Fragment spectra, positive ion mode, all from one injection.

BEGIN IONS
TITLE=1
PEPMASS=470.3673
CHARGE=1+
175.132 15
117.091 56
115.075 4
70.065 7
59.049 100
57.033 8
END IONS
Likely formula C23H48O8 ([M+NH4]+, ion C23H52NO8+). Likely class: Organooxygen compounds. tR 13.0 min.
Peak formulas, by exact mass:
m/z 175.132 C9H19O3+
m/z 117.091 C6H13O2+
m/z 115.075 C6H11O2+
m/z 59.049 C3H7O+
m/z 57.033 C3H5O+
Chance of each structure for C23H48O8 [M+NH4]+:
CCOCC(C)OCC(C)OCC(C)OCC(C)OCC(C)OCC(C)OCC(C)O: 0.19
CCOC(C)COC(C)COC(C)COC(C)COC(C)COC(C)COC(C)CO: 0.18
other: 0.63

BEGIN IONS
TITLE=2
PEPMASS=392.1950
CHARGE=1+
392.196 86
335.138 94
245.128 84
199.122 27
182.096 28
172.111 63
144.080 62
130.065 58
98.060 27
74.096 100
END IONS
Likely formula C23H25N3O3 ([M+H]+, ion C23H26N3O3+). tR 11.3 min.
Peak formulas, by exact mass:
m/z 392.196 C23H26N3O3+ (precursor)
m/z 335.138 C20H19N2O3+ (C3H7N lost)
m/z 245.128 C14H17N2O2+
m/z 199.122 C13H15N2+
m/z 182.096 C13H12N+
m/z 172.111 C12H14N+
m/z 144.080 C10H10N+
m/z 130.065 C9H8N+
m/z 98.060 C5H8NO+
m/z 74.096 C4H12N+

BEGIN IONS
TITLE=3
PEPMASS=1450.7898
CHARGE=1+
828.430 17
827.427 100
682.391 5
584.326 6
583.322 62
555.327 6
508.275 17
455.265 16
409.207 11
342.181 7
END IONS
Unassigned. tR 10.7 min.

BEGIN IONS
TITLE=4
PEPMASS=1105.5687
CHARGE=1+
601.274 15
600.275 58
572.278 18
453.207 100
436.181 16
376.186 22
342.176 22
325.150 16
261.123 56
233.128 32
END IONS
No confident match or formula. tR 10.1 min.

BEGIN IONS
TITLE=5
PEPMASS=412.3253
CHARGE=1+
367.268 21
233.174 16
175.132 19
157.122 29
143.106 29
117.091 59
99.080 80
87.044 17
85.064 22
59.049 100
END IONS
Likely formula C20H42O7 ([M+NH4]+, ion C20H46NO7+). tR 11.5 min.
Peak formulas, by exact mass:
m/z 367.268 C18H39O7+ (C2H7N lost)
m/z 175.132 C9H19O3+
m/z 157.122 C9H17O2+
m/z 143.106 C8H15O2+
m/z 117.091 C6H13O2+
m/z 99.080 C6H11O+
m/z 87.044 C4H7O2+
m/z 85.064 C5H9O+
m/z 59.049 C3H7O+

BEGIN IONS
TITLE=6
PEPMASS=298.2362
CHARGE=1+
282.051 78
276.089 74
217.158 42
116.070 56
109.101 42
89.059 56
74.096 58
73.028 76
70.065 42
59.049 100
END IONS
The ion is C17H32NO3+. tR 11.2 min.
Peak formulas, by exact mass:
m/z 217.158 C15H21O+ (C2H11NO2 lost)
m/z 109.101 C8H13+
m/z 73.028 C3H5O2+
m/z 59.049 C3H7O+

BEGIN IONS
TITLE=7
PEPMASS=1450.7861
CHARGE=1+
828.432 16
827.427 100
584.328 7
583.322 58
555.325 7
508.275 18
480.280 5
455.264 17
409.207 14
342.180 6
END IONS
No annotation. tR 10.6 min.

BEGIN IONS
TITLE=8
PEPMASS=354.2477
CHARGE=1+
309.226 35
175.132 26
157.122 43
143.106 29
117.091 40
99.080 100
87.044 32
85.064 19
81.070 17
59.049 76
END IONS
The ion is C16H36NO7+. tR 10.0 min.
Peak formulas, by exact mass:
m/z 309.226 C15H33O6+ (CH3NO lost)
m/z 175.132 C9H19O3+
m/z 157.122 C9H17O2+
m/z 143.106 C8H15O2+
m/z 117.091 C6H13O2+
m/z 99.080 C6H11O+
m/z 87.044 C4H7O2+
m/z 85.064 C5H9O+
m/z 81.070 C6H9+
m/z 59.049 C3H7O+

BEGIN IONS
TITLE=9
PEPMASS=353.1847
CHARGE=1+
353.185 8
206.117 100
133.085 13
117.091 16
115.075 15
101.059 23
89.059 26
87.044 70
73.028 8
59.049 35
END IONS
Likely formula C21H24N2O3 ([M+H]+, ion C21H25N2O3+). Likely class: Carboxylic acids and derivatives. tR 12.6 min.
Peak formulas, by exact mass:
m/z 353.185 C21H25N2O3+ (precursor)
m/z 206.117 C12H16NO2+
m/z 117.091 C6H13O2+
m/z 115.075 C6H11O2+
m/z 101.059 C5H9O2+
m/z 87.044 C4H7O2+
m/z 73.028 C3H5O2+
m/z 59.049 C3H7O+

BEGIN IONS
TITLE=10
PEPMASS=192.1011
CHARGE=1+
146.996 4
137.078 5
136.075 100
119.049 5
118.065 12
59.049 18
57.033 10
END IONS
The ion is C11H14NO2+. tR 11.0 min.
Peak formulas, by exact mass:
m/z 136.075 C8H10NO+ (C3H4O lost)
m/z 119.049 C8H7O+ (C3H7NO lost)
m/z 118.065 C8H8N+ (C3H6O2 lost)
m/z 59.049 C3H7O+
m/z 57.033 C3H5O+

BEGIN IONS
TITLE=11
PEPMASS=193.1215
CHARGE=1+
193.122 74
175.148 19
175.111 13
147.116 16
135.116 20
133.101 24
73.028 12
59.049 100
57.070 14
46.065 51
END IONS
The ion is C12H17O2+. tR 12.5 min.
Peak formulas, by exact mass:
m/z 193.122 C12H17O2+ (precursor)
m/z 175.111 C12H15O+ (H2O lost)
m/z 147.116 C11H15+ (CH2O2 lost)
m/z 135.116 C10H15+ (C2H2O2 lost)
m/z 133.101 C10H13+ (C2H4O2 lost)
m/z 73.028 C3H5O2+
m/z 59.049 C3H7O+
m/z 57.070 C4H9+

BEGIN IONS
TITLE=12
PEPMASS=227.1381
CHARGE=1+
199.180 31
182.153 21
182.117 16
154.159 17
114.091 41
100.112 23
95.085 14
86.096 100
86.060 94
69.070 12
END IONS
Likely formula C11H18N2O3 ([M+H]+, ion C11H19N2O3+). Likely class: Carboxylic acids and derivatives. tR 10.7 min.
Peak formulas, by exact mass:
m/z 182.117 C10H16NO2+ (CH3NO lost)
m/z 114.091 C6H12NO+
m/z 100.112 C6H14N+
m/z 95.085 C7H11+
m/z 86.096 C5H12N+
m/z 86.060 C4H8NO+
m/z 69.070 C5H9+
Chance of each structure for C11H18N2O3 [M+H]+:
cyclo(L-Leu-L-4-Hyp), CC(C)CC1NC(=O)C2CC(O)CN2C1=O: 0.07
CCC(C)C1NC(=O)C2CC(O)CN2C1=O: 0.06
CCC(C)C1NC(=O)C2CCC(O)N2C1=O: 0.04
other: 0.83

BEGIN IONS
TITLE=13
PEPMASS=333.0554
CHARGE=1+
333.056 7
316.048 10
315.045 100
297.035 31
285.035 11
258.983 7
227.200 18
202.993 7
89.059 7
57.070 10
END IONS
Formula only (level 4): ion C11H13N2O10+; adduct uncertain. tR 11.7 min.
Peak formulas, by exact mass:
m/z 333.056 C11H13N2O10+ (precursor)
m/z 315.045 C11H11N2O9+ (H2O lost)
m/z 297.035 C11H9N2O8+ (2 H2O lost)
m/z 285.035 C10H9N2O8+ (CH4O2 lost)
m/z 202.993 C5H3N2O7+
m/z 89.059 C4H9O2+
m/z 57.070 C4H9+

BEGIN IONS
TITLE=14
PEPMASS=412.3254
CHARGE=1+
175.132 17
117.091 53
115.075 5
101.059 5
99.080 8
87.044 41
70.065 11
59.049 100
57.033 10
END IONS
Likely formula C20H42O7 ([M+NH4]+, ion C20H46NO7+). Likely class: Organooxygen compounds. tR 10.4 min.
Peak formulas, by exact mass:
m/z 175.132 C9H19O3+
m/z 117.091 C6H13O2+
m/z 115.075 C6H11O2+
m/z 101.059 C5H9O2+
m/z 99.080 C6H11O+
m/z 87.044 C4H7O2+
m/z 59.049 C3H7O+
m/z 57.033 C3H5O+
Chance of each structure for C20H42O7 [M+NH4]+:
CCOC(C)COC(C)COC(C)COC(C)COC(C)COC(C)CO: 0.11
CCOCC(C)OCC(C)OCC(C)OCC(C)OCC(C)OCC(C)O: 0.11
other: 0.78

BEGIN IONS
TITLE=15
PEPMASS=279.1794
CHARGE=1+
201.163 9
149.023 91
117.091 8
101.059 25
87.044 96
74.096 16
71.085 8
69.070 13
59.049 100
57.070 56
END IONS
The ion is C13H27O6+. tR 11.7 min.
Peak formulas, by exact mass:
m/z 117.091 C6H13O2+
m/z 101.059 C5H9O2+
m/z 87.044 C4H7O2+
m/z 71.085 C5H11+
m/z 69.070 C5H9+
m/z 59.049 C3H7O+
m/z 57.070 C4H9+

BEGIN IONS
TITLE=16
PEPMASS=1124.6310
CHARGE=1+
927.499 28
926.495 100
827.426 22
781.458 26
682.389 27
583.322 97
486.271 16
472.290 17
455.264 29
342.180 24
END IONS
Unassigned. tR 9.9 min.

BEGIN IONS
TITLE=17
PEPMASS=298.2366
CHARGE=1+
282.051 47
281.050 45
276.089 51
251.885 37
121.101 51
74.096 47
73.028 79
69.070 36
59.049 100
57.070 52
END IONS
The ion is C17H32NO3+. tR 12.6 min.
Peak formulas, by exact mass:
m/z 121.101 C9H13+
m/z 73.028 C3H5O2+
m/z 69.070 C5H9+
m/z 59.049 C3H7O+
m/z 57.070 C4H9+

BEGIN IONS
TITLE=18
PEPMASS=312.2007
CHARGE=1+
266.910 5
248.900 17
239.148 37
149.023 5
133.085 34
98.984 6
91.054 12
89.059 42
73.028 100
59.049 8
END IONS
Likely formula C13H26O7 ([M+NH4]+, ion C13H30NO7+). tR 11.1 min.
Peak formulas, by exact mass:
m/z 239.148 C10H23O6+ (C3H7NO lost)
m/z 133.085 C6H13O3+
m/z 91.054 C7H7+
m/z 89.059 C4H9O2+
m/z 73.028 C3H5O2+
m/z 59.049 C3H7O+

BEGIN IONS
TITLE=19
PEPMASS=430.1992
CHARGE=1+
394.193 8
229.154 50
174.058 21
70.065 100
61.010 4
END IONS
Likely formula C19H31N3O6S ([M+H]+, ion C19H32N3O6S+). tR 13.2 min.
Peak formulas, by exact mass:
m/z 229.154 C11H21N2O3+
m/z 174.058 C7H12NO2S+
m/z 70.065 C4H8N+
m/z 61.010 C2H5S+

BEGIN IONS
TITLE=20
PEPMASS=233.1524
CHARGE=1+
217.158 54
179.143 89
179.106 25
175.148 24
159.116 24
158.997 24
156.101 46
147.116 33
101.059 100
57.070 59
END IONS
The ion is C15H21O2+. tR 11.9 min.
Peak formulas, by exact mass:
m/z 179.143 C12H19O+ (C3H2O lost)
m/z 179.106 C11H15O2+ (C4H6 lost)
m/z 175.148 C13H19+ (C2H2O2 lost)
m/z 159.116 C12H15+ (C3H6O2 lost)
m/z 147.116 C11H15+ (C4H6O2 lost)
m/z 101.059 C5H9O2+
m/z 57.070 C4H9+

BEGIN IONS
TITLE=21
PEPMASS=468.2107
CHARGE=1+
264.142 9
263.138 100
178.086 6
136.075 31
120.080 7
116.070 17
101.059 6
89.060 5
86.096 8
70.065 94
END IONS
Likely formula C25H29N3O6 ([M+H]+, ion C25H30N3O6+). Likely class: Carboxylic acids and derivatives. tR 10.2 min.
Peak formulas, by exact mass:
m/z 263.138 C14H19N2O3+
m/z 178.086 C10H12NO2+
m/z 136.075 C8H10NO+
m/z 120.080 C8H10N+
m/z 116.070 C5H10NO2+
m/z 101.059 C5H9O2+
m/z 86.096 C5H12N+
m/z 70.065 C4H8N+
Chance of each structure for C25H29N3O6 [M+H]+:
CC(=O)NC(Cc1ccc(O)cc1)C(=O)N1CCCC1C(=O)NC(Cc1ccccc1)C(=O)O (in silico): 0.16
other: 0.84

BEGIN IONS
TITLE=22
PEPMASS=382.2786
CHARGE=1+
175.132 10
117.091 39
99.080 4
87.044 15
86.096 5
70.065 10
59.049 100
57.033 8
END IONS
Likely formula C18H36O7 ([M+NH4]+, ion C18H40NO7+). tR 10.7 min.
Peak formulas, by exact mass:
m/z 175.132 C9H19O3+
m/z 117.091 C6H13O2+
m/z 99.080 C6H11O+
m/z 87.044 C4H7O2+
m/z 59.049 C3H7O+
m/z 57.033 C3H5O+

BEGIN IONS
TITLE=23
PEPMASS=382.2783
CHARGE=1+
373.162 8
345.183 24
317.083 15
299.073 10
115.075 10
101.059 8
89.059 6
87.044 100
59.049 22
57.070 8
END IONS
Likely formula C18H36O7 ([M+NH4]+, ion C18H40NO7+). tR 11.7 min.
Peak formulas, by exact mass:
m/z 115.075 C6H11O2+
m/z 101.059 C5H9O2+
m/z 89.059 C4H9O2+
m/z 87.044 C4H7O2+
m/z 59.049 C3H7O+
m/z 57.070 C4H9+

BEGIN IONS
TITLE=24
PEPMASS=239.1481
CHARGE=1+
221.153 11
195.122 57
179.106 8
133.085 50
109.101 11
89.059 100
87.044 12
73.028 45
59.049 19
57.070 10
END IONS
The ion is C10H23O6+. Likely class: Organooxygen compounds. May be an in-source fragment. tR 9.9 min.
Peak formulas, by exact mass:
m/z 195.122 C8H19O5+ (C2H4O lost)
m/z 133.085 C6H13O3+
m/z 109.101 C8H13+
m/z 89.059 C4H9O2+
m/z 87.044 C4H7O2+
m/z 73.028 C3H5O2+
m/z 59.049 C3H7O+
m/z 57.070 C4H9+

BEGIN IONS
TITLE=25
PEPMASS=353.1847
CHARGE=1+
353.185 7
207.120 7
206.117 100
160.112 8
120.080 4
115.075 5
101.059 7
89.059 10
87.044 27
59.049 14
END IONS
Likely formula C21H24N2O3 ([M+H]+, ion C21H25N2O3+). Likely class: Carboxylic acids and derivatives. tR 11.3 min.
Peak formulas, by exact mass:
m/z 353.185 C21H25N2O3+ (precursor)
m/z 206.117 C12H16NO2+
m/z 160.112 C11H14N+
m/z 120.080 C8H10N+
m/z 115.075 C6H11O2+
m/z 101.059 C5H9O2+
m/z 87.044 C4H7O2+
m/z 59.049 C3H7O+

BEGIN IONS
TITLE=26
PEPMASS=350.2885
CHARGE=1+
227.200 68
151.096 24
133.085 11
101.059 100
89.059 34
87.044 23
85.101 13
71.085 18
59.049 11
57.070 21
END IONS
Likely formula C18H36O5 ([M+NH4]+, ion C18H40NO5+). tR 11.2 min.
Peak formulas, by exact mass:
m/z 151.096 C6H15O4+
m/z 101.059 C5H9O2+
m/z 87.044 C4H7O2+
m/z 85.101 C6H13+
m/z 71.085 C5H11+
m/z 59.049 C3H7O+
m/z 57.070 C4H9+
Chance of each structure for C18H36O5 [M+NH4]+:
2-[2-(2-hydroxyethoxy)ethoxy]ethyl dodecanoate, CCCCCCCCCCCC(=O)OCCOCCOCCO: 0.23
other: 0.77

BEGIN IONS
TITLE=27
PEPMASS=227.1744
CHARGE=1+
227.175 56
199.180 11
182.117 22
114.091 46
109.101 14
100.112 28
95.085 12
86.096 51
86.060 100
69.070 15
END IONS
Tentative composition C12H23N2O2+. tR 10.6 min.
Peak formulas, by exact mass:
m/z 227.175 C12H23N2O2+ (precursor)
m/z 199.180 C11H23N2O+ (CO lost)
m/z 182.117 C10H16NO2+ (C2H7N lost)
m/z 114.091 C6H12NO+
m/z 109.101 C8H13+
m/z 100.112 C6H14N+
m/z 95.085 C7H11+
m/z 86.096 C5H12N+
m/z 86.060 C4H8NO+
m/z 69.070 C5H9+

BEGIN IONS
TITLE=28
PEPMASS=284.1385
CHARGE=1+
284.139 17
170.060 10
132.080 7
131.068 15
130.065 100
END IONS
Level 2: cyclo(L-Trp-L-Pro) | C16H17N3O2 | [M+H]+ | c1(CC2NC(=O)C3CCCN3C2=O)c[nH]c2ccccc12. Class: Carboxylic acids and derivatives. tR 9.7 min.
Peak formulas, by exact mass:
m/z 284.139 C16H18N3O2+ (precursor)
m/z 170.060 C11H8NO+
m/z 132.080 C9H10N+ from *Cc1c[nH]c2ccccc12
m/z 130.065 C9H8N+ indolylmethyl (quinolinium)

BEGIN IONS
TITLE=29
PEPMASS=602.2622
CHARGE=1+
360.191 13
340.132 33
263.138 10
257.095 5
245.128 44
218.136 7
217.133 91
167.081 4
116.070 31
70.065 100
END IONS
Likely formula C29H39N5O7S ([M+H]+, ion C29H40N5O7S+). Likely class: Polypeptides. tR 10.4 min.
Peak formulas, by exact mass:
m/z 340.132 C15H22N3O4S+
m/z 263.138 C14H19N2O3+
m/z 245.128 C14H17N2O2+
m/z 217.133 C13H17N2O+
m/z 167.081 C8H11N2O2+
m/z 116.070 C5H10NO2+
m/z 70.065 C4H8N+
Chance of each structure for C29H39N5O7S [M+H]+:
CSCCC(NC(=O)C1CCC(=O)N1)C(=O)N1CCCC1C(=O)NC(Cc1ccccc1)C(=O)N1CCCC1C(=O)O (in silico): 0.21
other: 0.79

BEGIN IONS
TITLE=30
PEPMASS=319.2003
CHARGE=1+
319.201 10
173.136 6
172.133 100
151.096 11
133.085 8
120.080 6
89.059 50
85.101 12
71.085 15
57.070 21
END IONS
Likely formula C18H26N2O3 ([M+H]+, ion C18H27N2O3+). tR 10.3 min.
Peak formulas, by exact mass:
m/z 319.201 C18H27N2O3+ (precursor)
m/z 172.133 C9H18NO2+
m/z 120.080 C8H10N+
m/z 85.101 C6H13+
m/z 71.085 C5H11+
m/z 57.070 C4H9+

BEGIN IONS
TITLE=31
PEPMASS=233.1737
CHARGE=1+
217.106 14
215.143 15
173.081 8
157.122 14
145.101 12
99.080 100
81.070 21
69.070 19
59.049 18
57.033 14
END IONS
The ion is C12H25O4+. tR 9.7 min.
Peak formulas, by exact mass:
m/z 157.122 C9H17O2+ (C3H8O2 lost)
m/z 145.101 C11H13+ (CH12O4 lost)
m/z 99.080 C6H11O+
m/z 81.070 C6H9+
m/z 69.070 C5H9+
m/z 59.049 C3H7O+
m/z 57.033 C3H5O+

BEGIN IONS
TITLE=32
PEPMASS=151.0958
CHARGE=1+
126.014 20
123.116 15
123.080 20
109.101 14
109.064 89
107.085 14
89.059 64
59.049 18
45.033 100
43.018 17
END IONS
Likely formula C6H14O4 ([M+H]+, ion C6H15O4+). tR 13.2 min.
Peak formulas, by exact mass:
m/z 89.059 C4H9O2+ (C2H6O2 lost)
m/z 59.049 C3H7O+ (C3H8O3 lost)
m/z 45.033 C2H5O+
m/z 43.018 C2H3O+
Chance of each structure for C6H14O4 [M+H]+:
Triethylene glycol, OCCOCCOCCO: 0.29
other: 0.71

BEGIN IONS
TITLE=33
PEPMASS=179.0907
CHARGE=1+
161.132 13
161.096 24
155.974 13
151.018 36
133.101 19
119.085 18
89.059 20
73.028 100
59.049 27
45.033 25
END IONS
Likely formula C7H14O5 ([M+H]+, ion C7H15O5+). tR 12.2 min.
Peak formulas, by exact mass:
m/z 89.059 C4H9O2+ (C3H6O3 lost)
m/z 73.028 C3H5O2+
m/z 59.049 C3H7O+
m/z 45.033 C2H5O+

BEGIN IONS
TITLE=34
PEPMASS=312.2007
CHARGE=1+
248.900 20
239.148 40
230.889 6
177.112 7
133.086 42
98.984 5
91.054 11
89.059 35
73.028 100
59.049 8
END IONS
Likely formula C13H26O7 ([M+NH4]+, ion C13H30NO7+). tR 10.6 min.
Peak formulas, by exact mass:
m/z 239.148 C10H23O6+ (C3H7NO lost)
m/z 177.112 C8H17O4+
m/z 133.086 C6H13O3+
m/z 91.054 C7H7+
m/z 89.059 C4H9O2+
m/z 73.028 C3H5O2+
m/z 59.049 C3H7O+

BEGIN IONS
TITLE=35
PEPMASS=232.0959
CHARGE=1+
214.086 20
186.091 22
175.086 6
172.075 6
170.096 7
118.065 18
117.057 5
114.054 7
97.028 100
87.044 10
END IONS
Likely formula C13H13NO3 ([M+H]+, ion C13H14NO3+). tR 10.9 min.
Peak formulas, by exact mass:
m/z 214.086 C13H12NO2+ (H2O lost)
m/z 186.091 C12H12NO+ (CH2O2 lost)
m/z 172.075 C11H10NO+ (C2H4O2 lost)
m/z 170.096 C12H12N+ (CH2O3 lost)
m/z 118.065 C8H8N+
m/z 114.054 C5H8NO2+
m/z 97.028 C5H5O2+
m/z 87.044 C4H7O2+

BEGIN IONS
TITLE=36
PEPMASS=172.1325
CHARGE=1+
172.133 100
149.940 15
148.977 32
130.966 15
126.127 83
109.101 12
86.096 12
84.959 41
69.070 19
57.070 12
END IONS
Likely formula C9H17NO2 ([M+H]+, ion C9H18NO2+). Likely class: Carboxylic acids and derivatives. tR 10.4 min.
Peak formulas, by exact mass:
m/z 172.133 C9H18NO2+ (precursor)
m/z 126.127 C8H16N+ (CH2O2 lost)
m/z 109.101 C8H13+ (CH5NO2 lost)
m/z 86.096 C5H12N+ (C4H6O2 lost)
m/z 69.070 C5H9+
m/z 57.070 C4H9+

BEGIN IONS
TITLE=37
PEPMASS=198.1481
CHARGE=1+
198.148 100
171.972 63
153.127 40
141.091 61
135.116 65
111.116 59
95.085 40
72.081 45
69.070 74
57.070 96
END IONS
The ion is C11H20NO2+. tR 10.8 min.
Peak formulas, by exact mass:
m/z 198.148 C11H20NO2+ (precursor)
m/z 153.127 C10H17O+ (CH3NO lost)
m/z 141.091 C8H13O2+ (C3H7N lost)
m/z 135.116 C10H15+ (CH5NO2 lost)
m/z 111.116 C8H15+ (C3H5NO2 lost)
m/z 95.085 C7H11+
m/z 72.081 C4H10N+
m/z 69.070 C5H9+
m/z 57.070 C4H9+

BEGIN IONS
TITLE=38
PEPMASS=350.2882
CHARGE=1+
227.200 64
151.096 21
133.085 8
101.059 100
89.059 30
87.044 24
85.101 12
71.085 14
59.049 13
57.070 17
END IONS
Likely formula C18H36O5 ([M+NH4]+, ion C18H40NO5+). tR 10.7 min.
Peak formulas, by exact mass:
m/z 151.096 C6H15O4+
m/z 101.059 C5H9O2+
m/z 87.044 C4H7O2+
m/z 85.101 C6H13+
m/z 71.085 C5H11+
m/z 59.049 C3H7O+
m/z 57.070 C4H9+
Chance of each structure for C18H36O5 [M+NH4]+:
2-[2-(2-hydroxyethoxy)ethoxy]ethyl dodecanoate, CCCCCCCCCCCC(=O)OCCOCCOCCO: 0.23
other: 0.77

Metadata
Organism: Archangium primigenium
Acquired on: Orbitrap Fusion
Method: Orbitrap Fusion
Title: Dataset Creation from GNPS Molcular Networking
